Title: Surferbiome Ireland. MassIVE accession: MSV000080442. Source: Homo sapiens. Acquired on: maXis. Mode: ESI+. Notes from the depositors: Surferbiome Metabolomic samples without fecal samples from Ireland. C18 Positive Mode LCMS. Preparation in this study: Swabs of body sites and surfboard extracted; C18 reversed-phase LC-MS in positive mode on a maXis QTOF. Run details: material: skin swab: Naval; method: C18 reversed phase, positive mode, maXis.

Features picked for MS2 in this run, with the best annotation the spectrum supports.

{"spectrum_id": "F1", "selected_ion_mz": 478.2278, "charge_state": "1+", "rt_seconds": 157, "peaks": [[478.2254, 27, "precursor"], [476.3058, 29], [459.2808, 19], [295.1048, 25], [263.1268, 24], [259.0798, 15, "C11H15O7+"], [233.1153, 17], [215.1073, 19, "C14H15O2+"], [209.1158, 24], [150.0767, 33, "C5H12NO4+"], [149.0951, 26, "C10H13O+"], [133.0498, 100, "C5H9O4+"], [115.0396, 41, "C5H7O3+"], [107.0490, 23, "C7H7O+"]]}
-> Ion formula C21H36NO11+; adduct and structure open. Estimated probability 1.00.

{"spectrum_id": "F2", "selected_ion_mz": 175.0971, "charge_state": "1+", "rt_seconds": 159, "peaks": [[175.0973, 100, "precursor"], [158.0891, 5], [157.1157, 3], [157.0855, 69, "C8H13O3+ (loss of H2O)"], [139.0755, 10, "C8H11O2+ (loss of 2 H2O)"], [134.0749, 3], [131.1075, 4, "C7H15O2+ (loss of CO2)"], [129.0903, 12, "C7H13O2+ (loss of CH2O2)"], [113.0944, 3], [112.0835, 4], [111.0804, 17, "C7H11O+ (loss of CH2O2 + H2O)"], [104.9508, 3], [95.0849, 6, "C7H11+ (loss of CH4O4)"], [84.0876, 3]]}
-> C8H15O4+; most likely C8H14O4 as [M+H]+. No structure assigned. Estimated probability 0.95.
Chance of each structure for C8H14O4 [M+H]+: 15% Suberic acid, O=C(O)CCCCCCC(=O)O; 85% none of these

{"spectrum_id": "F3", "selected_ion_mz": 327.1589, "charge_state": "1+", "rt_seconds": 181, "peaks": [[327.1592, 63, "precursor"], [325.2011, 33], [295.1328, 24, "C19H19O3+ (loss of CH4O)"], [293.2071, 16], [189.0917, 16, "C12H13O2+"], [187.0748, 17, "C12H11O2+"], [181.0588, 13], [163.0757, 56, "C10H11O2+"], [157.0632, 13], [151.0758, 16, "C9H11O2+"], [137.0592, 100, "C8H9O2+"], [133.0649, 35, "C9H9O+"], [131.0489, 31, "C9H7O+"], [119.0871, 14]]}
-> Ion formula C20H23O4+; adduct and structure open. Estimated probability 1.00.
Chance of each structure: 30% Secoisolariciresinol, COc1cc(CC(CO)C(CO)Cc2ccc(O)c(OC)c2)ccc1O as [M+H-2H2O]+; 5% 3,4-Divanillyltetrahydrofuran, COc1cc(CC2COCC2Cc2ccc(O)c(OC)c2)ccc1O as [M+H-H2O]+; 4% COc1cc(C=CCC=CCc2ccc(O)c(OC)c2)ccc1O as [M+H]+; 61% none of these

{"spectrum_id": "F4", "selected_ion_mz": 313.2375, "charge_state": "1+", "rt_seconds": 256, "peaks": [[295.2264, 43, "C18H31O3+ (loss of H2O)"], [278.2205, 13], [277.2189, 35], [259.2040, 10, "C18H27O+ (loss of 3 H2O)"], [209.1203, 10], [196.1361, 11], [159.1136, 10], [155.1054, 9], [149.0605, 100, "C9H9O2+"], [147.1163, 12, "C11H15+"], [119.0839, 10], [109.1040, 10], [107.0846, 10, "C8H11+"], [105.0318, 13]]}
-> Ion formula C18H33O4+; adduct and structure open. Estimated probability 0.96.

{"spectrum_id": "F5", "selected_ion_mz": 503.1913, "charge_state": "1+", "rt_seconds": 338, "peaks": [[337.1267, 16, "C17H21O7+"], [294.1024, 5], [293.1023, 12, "C15H17O6+"], [193.0866, 22, "C11H13O3+"], [150.0627, 14], [149.0603, 100, "C9H9O2+"], [105.0332, 11, "C7H5O+"]]}
-> C26H31O10+; most likely C26H30O10 as [M+H]+. No structure assigned. Estimated probability 0.96.
Chance of each structure for C26H30O10 [M+H]+: 22% O=C(CCC(=O)OCCOCCOC(=O)c1ccccc1)OCCOCCOC(=O)c1ccccc1 (in silico); 78% none of these
